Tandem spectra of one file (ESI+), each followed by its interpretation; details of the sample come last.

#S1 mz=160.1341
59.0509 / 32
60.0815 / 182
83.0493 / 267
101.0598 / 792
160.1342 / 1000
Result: Ion formula C8H18NO2+; adduct and structure open. It comes off at 0.3 min.
Fragment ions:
  160.1342 = C8H18NO2+ precursor
  101.0598 = C5H9O2+ (C3H9N lost)
  83.0493 = C5H7O+ (C3H11NO lost)
  60.0815 = C3H10N+
  59.0509 = C3H7O+

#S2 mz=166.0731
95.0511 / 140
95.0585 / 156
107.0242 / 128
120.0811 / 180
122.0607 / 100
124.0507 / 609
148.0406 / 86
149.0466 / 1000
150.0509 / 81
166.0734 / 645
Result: C6H8N5O+; most likely C6H7N5O as [M+H]+. No structure assigned. Likely class: Imidazopyrimidines. It comes off at 0.4 min.
Chance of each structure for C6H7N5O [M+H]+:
  7-MeG, Cn1cnc2nc(N)nc(O)c21, p=0.14
  9-Methylguanine, Cn1cnc2c(O)nc(N)nc21, p=0.05
  1-Methylguanine, Cn1c(N)nc2nc[nH]c2c1=O, p=0.04
  not listed, p=0.77
Fragment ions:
  149.0466 = C6H5N4O+ (NH3 lost)
  124.0507 = C5H6N3O+ (CH2N2 lost)
  107.0242 = C5H3N2O+ (CH5N3 lost)

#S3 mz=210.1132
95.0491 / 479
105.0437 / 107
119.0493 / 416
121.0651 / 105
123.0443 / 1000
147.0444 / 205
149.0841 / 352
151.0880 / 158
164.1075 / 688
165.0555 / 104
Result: C11H16NO3+; most likely C11H15NO3 as [M+H]+. No structure assigned. Likely class: Carboxylic acids and derivatives. It comes off at 0.4 min.
Chance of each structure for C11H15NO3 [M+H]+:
  CN(C)C(Cc1ccc(O)cc1)C(=O)O, p=0.48
  CN(C)C(Cc1ccc(O)cc1)OC=O (in silico), p=0.06
  not listed, p=0.46
Fragment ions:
  165.0555 = C9H9O3+ (C2H7N lost)
  164.1075 = C10H14NO+ (CH2O2 lost)
  147.0444 = C9H7O2+ (C2H9NO lost)
  123.0443 = C7H7O2+ (C4H9NO lost)
  121.0651 = C8H9O+ (C3H7NO2 lost)
  119.0493 = C8H7O+ (C3H9NO2 lost)
  95.0491 = C6H7O+

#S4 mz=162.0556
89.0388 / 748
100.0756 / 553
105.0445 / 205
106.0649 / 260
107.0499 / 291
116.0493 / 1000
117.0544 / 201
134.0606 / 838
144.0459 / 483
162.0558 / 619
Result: Ion formula C9H8NO2+; adduct and structure open. It comes off at 0.5 min.
Fragment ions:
  162.0558 = C9H8NO2+ precursor
  144.0459 = C9H6NO+ (H2O lost)
  134.0606 = C8H8NO+ (CO lost)
  116.0493 = C8H6N+ (CH2O2 lost)
  107.0499 = C7H7O+ (C2HNO lost)
  106.0649 = C7H8N+ (C2O2 lost)
  89.0388 = C7H5+ (C2H3NO2 lost)

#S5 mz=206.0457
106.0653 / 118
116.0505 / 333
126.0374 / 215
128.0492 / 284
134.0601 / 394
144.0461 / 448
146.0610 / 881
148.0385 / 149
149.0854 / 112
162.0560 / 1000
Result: C10H8NO4+; most likely C10H7NO4 as [M+H]+. No structure assigned. It comes off at 0.5 min.
Fragment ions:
  162.0560 = C9H8NO2+ (CO2 lost)
  148.0385 = C8H6NO2+ (C2H2O2 lost)
  144.0461 = C9H6NO+ (CH2O3 lost)
  134.0601 = C8H8NO+ (C2O3 lost)
  128.0492 = C9H6N+ (CH2O4 lost)
  116.0505 = C8H6N+ (C2H2O4 lost)
  106.0653 = C7H8N+ (C3O4 lost)

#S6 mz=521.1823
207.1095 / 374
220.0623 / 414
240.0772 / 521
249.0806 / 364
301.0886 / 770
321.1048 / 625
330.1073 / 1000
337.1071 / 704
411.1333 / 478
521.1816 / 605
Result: No confident match or formula. It comes off at 0.7 min.

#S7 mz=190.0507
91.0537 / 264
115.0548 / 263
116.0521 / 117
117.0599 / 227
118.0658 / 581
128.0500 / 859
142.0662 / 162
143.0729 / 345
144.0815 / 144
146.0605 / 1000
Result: Ion formula C10H8NO3+; adduct and structure open. It comes off at 0.8 min.
Chance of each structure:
  2-hydroxyquinolin-1-ium-1-carboxylic acid, O=C(O)[n+]1c(O)ccc2ccccc21 as [M+H]+, p=0.23
  quinolin-8-yl hydrogen carbonate, O=C(O)Oc1cccc2cccnc12 as [M+H]+, p=0.13
  1-oxoisoquinoline-2-carboxylic acid, O=C(O)n1ccc2ccccc2c1=O as [M+H]+, p=0.10
  4-oxoquinoline-1-carboxylic acid, O=C(O)n1ccc(=O)c2ccccc21 as [M+H]+, p=0.07
  not listed, p=0.47
Fragment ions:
  146.0605 = C9H8NO+ (CO2 lost)
  128.0500 = C9H6N+ (CH2O3 lost)
  118.0658 = C8H8N+ (C2O3 lost)
  115.0548 = C9H7+ (CHNO3 lost)
  91.0537 = C7H7+ (C3HNO3 lost)

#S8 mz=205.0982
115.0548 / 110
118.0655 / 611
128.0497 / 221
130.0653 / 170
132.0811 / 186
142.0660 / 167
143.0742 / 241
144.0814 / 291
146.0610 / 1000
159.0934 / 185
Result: [M+H]+ of C11H12N2O2. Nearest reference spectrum Tryptophan, NC(Cc1c[nH]c2ccccc12)C(=O)O; the fit is partial, so an isomer is as likely. It comes off at 0.8 min.
Fragment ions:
  159.0934 = C10H11N2+ (CH2O2 lost)
  146.0610 = C9H8NO+ (C2H5NO lost)
  144.0814 = C10H10N+ (CH3NO2 lost)
  142.0660 = C10H8N+ (CH5NO2 lost)
  132.0811 = C9H10N+ (C2H3NO2 lost)
  130.0653 = C9H8N+ (C2H5NO2 lost)
  118.0655 = C8H8N+ (C3H5NO2 lost)
  115.0548 = C9H7+ (C2H6N2O2 lost)

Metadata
Species: Homo sapiens
Mass spectrometer: impact
Study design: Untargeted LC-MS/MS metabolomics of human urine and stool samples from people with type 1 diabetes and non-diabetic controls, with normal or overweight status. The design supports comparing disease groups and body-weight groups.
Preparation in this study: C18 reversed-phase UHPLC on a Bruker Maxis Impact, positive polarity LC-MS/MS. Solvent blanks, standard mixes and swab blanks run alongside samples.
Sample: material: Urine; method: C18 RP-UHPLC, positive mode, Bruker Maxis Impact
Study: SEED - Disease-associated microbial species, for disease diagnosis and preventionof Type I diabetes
